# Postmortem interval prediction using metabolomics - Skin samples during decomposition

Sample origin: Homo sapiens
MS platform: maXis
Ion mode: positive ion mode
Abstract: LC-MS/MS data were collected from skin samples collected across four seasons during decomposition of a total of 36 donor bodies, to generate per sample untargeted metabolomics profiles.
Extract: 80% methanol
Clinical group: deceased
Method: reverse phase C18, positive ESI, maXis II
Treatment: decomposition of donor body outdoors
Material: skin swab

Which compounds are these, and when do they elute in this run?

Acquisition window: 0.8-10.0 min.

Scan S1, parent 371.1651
197.076(999) (C8H14NaO4+ (loss of C8H14O4)),369.197(173),369.171(169),199.096(128),195.107(94),163.084(87),249.059(78),196.774(77),129.040(71),277.139(69) (C14H22NaO4+ (loss of C2H6O4))
Call: Ion formula C16H28NaO8+; adduct and structure open. Another ion of the same compound would help confirm this. (p = 0.92). tR 2.7 min.

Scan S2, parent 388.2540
371.226(999) (C16H35O9+ (loss of NH3)),133.089(256),372.232(233),388.254(225) (C16H38NO9+ precursor),177.112(168) (C8H17O4+),221.136(97),207.132(56),89.060(46) (C4H9O2+),373.237(46),283.173(33)
Call: Ion formula C16H38NO9+; adduct and structure open. (p = 1.00). tR 2.4 min.

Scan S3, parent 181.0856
105.033(999) (C7H5O+ (loss of C3H8O2)),163.074(305) (C10H11O2+ (loss of H2O)),181.083(287),123.043(196) (C7H7O2+ (loss of C3H6O)),106.035(134),124.037(97),103.075(66),123.022(66),99.046(57) (C5H7O2+ (loss of C5H6O)),159.973(57)
Call: Likely formula C10H12O3 ([M+H]+, ion C10H13O3+). (p = 0.95). tR 3.4 min.
Candidates for C10H12O3 [M+H]+, with the chance of each: 0.42 3-hydroxypropyl benzoate, O=C(OCCCO)c1ccccc1 | 0.12 2-hydroxypropyl benzoate, CC(O)COC(=O)c1ccccc1 | 0.05 2-phenyl-1,3-dioxan-2-ol, OC1(c2ccccc2)OCCCO1 | 0.41 none of these

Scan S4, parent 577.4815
295.226(999) (C18H31O3+),277.213(556),265.257(246),189.113(220) (C9H17O4+),296.233(180),278.223(169),559.474(139) (C36H63O4+ (loss of H2O)),195.140(133) (C12H19O2+),97.104(118),278.177(89)
Call: Ion formula C36H65O5+; adduct and structure open. (p = 0.98). tR 8.4 min.

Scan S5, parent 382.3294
118.087(999) (C5H12NO2+),382.332(651) (C23H44NO3+ precursor),100.075(236) (C5H10NO+),119.089(216),118.063(142),364.325(90) (C23H42NO2+ (loss of H2O)),366.328(61),336.338(56),362.303(54),213.147(53) (C12H21O3+ (loss of C11H23N))
Call: Likely formula C23H43NO3 ([M+H]+, ion C23H44NO3+). Likely class: Carboxylic acids and derivatives. (p = 0.96). tR 7.5 min.

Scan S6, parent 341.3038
265.250(999) (C18H33O+ (loss of C3H8O2)),163.077(442),247.241(365) (C18H31+ (loss of C3H10O3)),341.309(351) (C21H41O3+ precursor),266.258(201),323.295(194) (C21H39O2+ (loss of H2O)),95.082(116),121.103(108) (C9H13+),135.116(76) (C10H15+),324.301(73)
Call: Ion formula C21H41O3+; adduct and structure open. Likely class: Fatty Acyls. (p = 1.00). tR 8.0 min.
